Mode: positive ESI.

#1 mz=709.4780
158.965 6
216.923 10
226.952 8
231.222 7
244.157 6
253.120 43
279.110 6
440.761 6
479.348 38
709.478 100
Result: No annotation. Retention time: 10.7 min.

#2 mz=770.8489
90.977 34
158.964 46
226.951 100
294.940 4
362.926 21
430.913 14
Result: No annotation. Retention time: 10.7 min.

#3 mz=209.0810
121.065 20 C8H9O+ (C3H4O3 lost)
131.049 15 C9H7O+ (C2H6O3 lost)
135.044 17 C8H7O2+ (C3H6O2 lost)
149.060 83 C9H9O2+ (C2H4O2 lost)
159.044 15 C10H7O2+ (CH6O2 lost)
163.098 17
177.055 100 C10H9O3+ (CH4O lost)
191.070 18 C11H11O3+ (H2O lost)
195.065 46 C10H11O4+ (CH2 lost)
209.080 23 precursor
Result: The ion is C11H13O4+. Retention time: 11.4 min.

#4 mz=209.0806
121.065 22 C8H9O+ (C3H4O3 lost)
131.050 12 C9H7O+ (C2H6O3 lost)
135.044 11 C8H7O2+ (C3H6O2 lost)
149.060 75 C9H9O2+ (C2H4O2 lost)
159.044 11 C10H7O2+ (CH6O2 lost)
163.098 16
177.055 100 C10H9O3+ (CH4O lost)
191.070 14 C11H11O3+ (H2O lost)
195.065 41 C10H11O4+ (CH2 lost)
209.081 24 precursor
Result: The ion is C11H13O4+. Retention time: 11.0 min.

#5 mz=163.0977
81.045 9 C4H5N2+ (C4H6N2 lost)
82.053 6
95.061 5 C5H7N2+ (C3H4N2 lost)
97.077 4 C5H9N2+ (C3H2N2 lost)
121.076 3 C7H9N2+ (CH2N2 lost)
122.071 35 C6H8N3+ (C2H3N lost)
123.079 11 C6H9N3+•
136.087 14 C7H10N3+ (HCN lost)
140.081 4
163.098 100 precursor
Result: The ion is C8H11N4+. Retention time: 10.7 min.

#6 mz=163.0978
81.045 9 C4H5N2+ (C4H6N2 lost)
82.053 7
95.061 4 C5H7N2+ (C3H4N2 lost)
97.077 3 C5H9N2+ (C3H2N2 lost)
121.076 2 C7H9N2+ (CH2N2 lost)
122.072 32 C6H8N3+ (C2H3N lost)
123.079 8 C6H9N3+•
136.087 14 C7H10N3+ (HCN lost)
140.082 5
163.098 100 precursor
Result: The ion is C8H11N4+. Retention time: 10.6 min.

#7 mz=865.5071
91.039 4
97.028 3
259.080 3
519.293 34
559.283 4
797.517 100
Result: Unknown. Retention time: 11.0 min.

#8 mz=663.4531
327.078 24
383.140 42 C22H24O4P+
439.203 62 C26H32O4P+
495.266 100 C30H40O4P+ (C12H24 lost)
551.328 49 C34H48O4P+ (C8H16 lost)
607.391 31 C38H56O4P+ (C4H8 lost)
663.454 8 precursor
Result: Putatively Tris(2,4-di-tert-butylphenyl)phosphate (C42H63O4P, [M+H]+): CC(C)(C)c1ccc(OP(=O)(Oc2ccc(C(C)(C)C)cc2C(C)(C)C)Oc2ccc(C(C)(C)C)cc2C(C)(C)C)c(C(C)(C)C)c1 Regioisomers cannot be ruled out by MS2. Belongs to Organic acids and derivatives / Organic phosphoric acids and derivatives. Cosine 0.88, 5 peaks. Retention time: 11.1 min.

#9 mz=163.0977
81.045 16 C4H5N2+ (C4H6N2 lost)
82.053 11
95.061 8 C5H7N2+ (C3H4N2 lost)
97.077 8 C5H9N2+ (C3H2N2 lost)
121.076 4 C7H9N2+ (CH2N2 lost)
122.072 53 C6H8N3+ (C2H3N lost)
123.079 14 C6H9N3+•
136.087 25 C7H10N3+ (HCN lost)
140.082 5
163.098 100 precursor
Result: The ion is C8H11N4+. Retention time: 11.4 min.

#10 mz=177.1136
93.070 10 C7H9+ (C2H4N4 lost)
95.061 17 C5H7N2+ (C4H6N2 lost)
97.076 10 C5H9N2+ (C4H4N2 lost)
109.076 11 C6H9N2+ (C3H4N2 lost)
121.065 10
122.072 11 C6H8N3+ (C3H5N lost)
136.087 32 C7H10N3+ (C2H3N lost)
137.094 11 C7H11N3+•
149.060 30
177.113 100 precursor
Result: The ion is C9H13N4+. Retention time: 11.0 min.

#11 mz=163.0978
81.045 15 C4H5N2+ (C4H6N2 lost)
82.053 10
95.061 9 C5H7N2+ (C3H4N2 lost)
97.076 6 C5H9N2+ (C3H2N2 lost)
122.071 50 C6H8N3+ (C2H3N lost)
123.079 16 C6H9N3+•
136.087 25 C7H10N3+ (HCN lost)
140.082 6
146.071 4 C8H8N3+ (NH3 lost)
163.098 100 precursor
Result: The ion is C8H11N4+. Retention time: 10.9 min.

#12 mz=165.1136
81.045 10 C4H5N2+ (C4H8N2 lost)
83.061 39 C4H7N2+ (C4H6N2 lost)
97.076 12 C5H9N2+ (C3H4N2 lost)
107.061 36 C6H7N2+ (C2H6N2 lost)
122.071 24 C6H8N3+ (C2H5N lost)
123.080 11 C6H9N3+•
123.092 15 C7H11N2+ (CH2N2 lost)
124.087 77 C6H10N3+ (C2H3N lost)
148.087 59 C8H10N3+ (NH3 lost)
165.113 100 precursor
Result: The ion is C8H13N4+. Retention time: 10.9 min.

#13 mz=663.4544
327.078 21
383.141 34 C22H24O4P+
439.203 56 C26H32O4P+
495.266 100 C30H40O4P+ (C12H24 lost)
551.328 51 C34H48O4P+ (C8H16 lost)
607.390 34
663.448 14 precursor
Result: Level 2: Tris(2,4-di-tert-butylphenyl)phosphate | C42H63O4P | [M+H]+ | CC(C)(C)c1ccc(OP(=O)(Oc2ccc(C(C)(C)C)cc2C(C)(C)C)Oc2ccc(C(C)(C)C)cc2C(C)(C)C)c(C(C)(C)C)c1. Compound class: Organic acids and derivatives > Organic phosphoric acids and derivatives. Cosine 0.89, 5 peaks. Retention time: 11.3 min.

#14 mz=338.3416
81.070 31 C6H9+
83.086 54 C6H11+
95.086 38 C7H11+
97.102 54 C7H13+
109.102 26 C8H13+
111.117 26 C8H15+
135.117 31 C10H15+
303.304 39 C22H39+ (H2O + NH3 lost)
321.315 44 C22H41O+ (NH3 lost)
338.342 100 precursor
Result: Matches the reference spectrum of FA 22:1 amide: C22H43NO, ion [M+H]+. The chain is known only by its carbons and double bonds. (fatty acid amide). Retention time: 10.8 min.

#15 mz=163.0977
81.045 16 C4H5N2+ (C4H6N2 lost)
82.053 10
95.061 9 C5H7N2+ (C3H4N2 lost)
97.077 6 C5H9N2+ (C3H2N2 lost)
121.076 4 C7H9N2+ (CH2N2 lost)
122.072 55 C6H8N3+ (C2H3N lost)
123.079 15 C6H9N3+•
136.087 26 C7H10N3+ (HCN lost)
140.082 6
163.098 100 precursor
Result: The ion is C8H11N4+. Retention time: 11.3 min.

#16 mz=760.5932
81.071 8 C6H9+
95.086 8 C7H11+
262.253 47 C18H32N+
263.237 8 C18H31O+
280.263 39 C18H34NO+
298.274 15 C18H36NO2+
300.290 7 C18H38NO2+
562.519 21 C36H68NO3+ (C6H14O7 lost)
580.530 100 C36H70NO4+ (C6H12O6 lost)
598.541 25 C36H72NO5+ (C6H10O5 lost)
Result: C42H82NO10+; most likely C42H81NO10 as [M+H]+. No structure assigned. Likely class: Sphingolipids. Retention time: 11.2 min.

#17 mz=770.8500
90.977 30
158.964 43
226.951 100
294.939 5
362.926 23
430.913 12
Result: Unassigned. Retention time: 11.4 min.

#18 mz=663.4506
327.078 19
383.141 38 C22H24O4P+
439.203 52 C26H32O4P+
495.266 100 C30H40O4P+ (C12H24 lost)
551.328 50 C34H48O4P+ (C8H16 lost)
607.390 32 C38H56O4P+ (C4H8 lost)
663.456 13 precursor
Result: C42H63O4P, seen as [M+H]+. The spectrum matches Tris(2,4-di-tert-butylphenyl)phosphate, CC(C)(C)c1ccc(OP(=O)(Oc2ccc(C(C)(C)C)cc2C(C)(C)C)Oc2ccc(C(C)(C)C)cc2C(C)(C)C)c(C(C)(C)C)c1 (MSI level 2). Class: Organic phosphoric acids and derivatives. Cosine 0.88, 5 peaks. Retention time: 11.3 min.

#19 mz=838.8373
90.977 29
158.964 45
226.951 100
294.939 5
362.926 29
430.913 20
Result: No annotation. Retention time: 10.9 min.

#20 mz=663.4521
327.078 20
383.141 35 C22H24O4P+
439.203 56 C26H32O4P+
495.266 100 C30H40O4P+ (C12H24 lost)
551.328 49 C34H48O4P+ (C8H16 lost)
607.392 34 C38H56O4P+ (C4H8 lost)
663.460 17 precursor
Result: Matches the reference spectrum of Tris(2,4-di-tert-butylphenyl)phosphate. Formula C42H63O4P, ion [M+H]+, structure C(C)(C)(C)c1ccc(OP(=O)(Oc2ccc(C(C)(C)C)cc2C(C)(C)C)Oc2ccc(C(C)(C)C)cc2C(C)(C)C)c(C(C)(C)C)c1. (Organic phosphoric acids and derivatives). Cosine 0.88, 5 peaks. Retention time: 11.3 min.

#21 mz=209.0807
121.065 17 C8H9O+ (C3H4O3 lost)
131.049 14 C9H7O+ (C2H6O3 lost)
135.044 16 C8H7O2+ (C3H6O2 lost)
149.060 69 C9H9O2+ (C2H4O2 lost)
159.044 9 C10H7O2+ (CH6O2 lost)
163.098 13
177.055 100 C10H9O3+ (CH4O lost)
191.070 16 C11H11O3+ (H2O lost)
195.065 50 C10H11O4+ (CH2 lost)
209.081 27 precursor
Result: The ion is C11H13O4+. Retention time: 10.8 min.

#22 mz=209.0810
121.065 19 C8H9O+ (C3H4O3 lost)
131.049 12 C9H7O+ (C2H6O3 lost)
135.044 14 C8H7O2+ (C3H6O2 lost)
149.060 76 C9H9O2+ (C2H4O2 lost)
159.044 12 C10H7O2+ (CH6O2 lost)
163.098 14
177.055 100 C10H9O3+ (CH4O lost)
191.070 13 C11H11O3+ (H2O lost)
195.065 47 C10H11O4+ (CH2 lost)
209.081 25 precursor
Result: The ion is C11H13O4+. Retention time: 10.7 min.

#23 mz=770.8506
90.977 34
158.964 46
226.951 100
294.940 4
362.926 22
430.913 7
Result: Unassigned. Retention time: 11.3 min.

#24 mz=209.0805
121.065 15 C8H9O+ (C3H4O3 lost)
131.049 14 C9H7O+ (C2H6O3 lost)
135.044 14 C8H7O2+ (C3H6O2 lost)
149.060 76 C9H9O2+ (C2H4O2 lost)
159.044 11 C10H7O2+ (CH6O2 lost)
163.098 12
177.055 100 C10H9O3+ (CH4O lost)
191.071 14 C11H11O3+ (H2O lost)
195.065 47 C10H11O4+ (CH2 lost)
209.081 27 precursor
Result: The ion is C11H13O4+. Retention time: 10.9 min.

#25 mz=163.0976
81.045 11 C4H5N2+ (C4H6N2 lost)
82.053 9
95.061 6 C5H7N2+ (C3H4N2 lost)
97.076 5 C5H9N2+ (C3H2N2 lost)
121.076 3 C7H9N2+ (CH2N2 lost)
122.071 41 C6H8N3+ (C2H3N lost)
123.079 12 C6H9N3+•
136.087 18 C7H10N3+ (HCN lost)
140.082 4
163.098 100 precursor
Result: The ion is C8H11N4+. Retention time: 10.8 min.

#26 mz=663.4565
327.078 21
383.141 39 C22H24O4P+
439.203 59 C26H32O4P+
495.266 100 C30H40O4P+ (C12H24 lost)
551.329 49 C34H48O4P+ (C8H16 lost)
607.391 36 C38H56O4P+ (C4H8 lost)
663.454 10 precursor
Result: [M+H]+ of Tris(2,4-di-tert-butylphenyl)phosphate (C42H63O4P); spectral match. CC(C)(C)c1ccc(OP(=O)(Oc2ccc(C(C)(C)C)cc2C(C)(C)C)Oc2ccc(C(C)(C)C)cc2C(C)(C)C)c(C(C)(C)C)c1. Class: Organic acids and derivatives / Organic phosphoric acids and derivatives. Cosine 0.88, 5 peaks. Retention time: 11.1 min.

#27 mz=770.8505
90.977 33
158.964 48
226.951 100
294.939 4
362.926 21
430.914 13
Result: Unknown. Retention time: 10.8 min.

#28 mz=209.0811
121.065 18 C8H9O+ (C3H4O3 lost)
131.049 11 C9H7O+ (C2H6O3 lost)
135.044 13 C8H7O2+ (C3H6O2 lost)
149.060 74 C9H9O2+ (C2H4O2 lost)
159.044 11 C10H7O2+ (CH6O2 lost)
163.097 18
177.055 100 C10H9O3+ (CH4O lost)
191.070 15 C11H11O3+ (H2O lost)
195.065 46 C10H11O4+ (CH2 lost)
209.081 22 precursor
Result: The ion is C11H13O4+. Retention time: 11.1 min.

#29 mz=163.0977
81.045 18 C4H5N2+ (C4H6N2 lost)
82.053 12
95.061 9 C5H7N2+ (C3H4N2 lost)
97.077 9 C5H9N2+ (C3H2N2 lost)
121.076 4 C7H9N2+ (CH2N2 lost)
122.071 56 C6H8N3+ (C2H3N lost)
123.079 17 C6H9N3+•
136.087 27 C7H10N3+ (HCN lost)
140.082 7
163.098 100 precursor
Result: The ion is C8H11N4+. Retention time: 11.0 min.

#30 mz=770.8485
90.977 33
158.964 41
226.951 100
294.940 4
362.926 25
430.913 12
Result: Unassigned. Retention time: 11.3 min.

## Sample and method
Species: Stachytarpheta cayennensis
Acquired on: Q Exactive
Preparation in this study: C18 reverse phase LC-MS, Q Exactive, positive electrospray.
Extract: methanol-water (4:1)
Material: plant
Method: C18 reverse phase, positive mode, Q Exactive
Latitude and longitude as deposited: 21.62 N, 158.02 W
Project: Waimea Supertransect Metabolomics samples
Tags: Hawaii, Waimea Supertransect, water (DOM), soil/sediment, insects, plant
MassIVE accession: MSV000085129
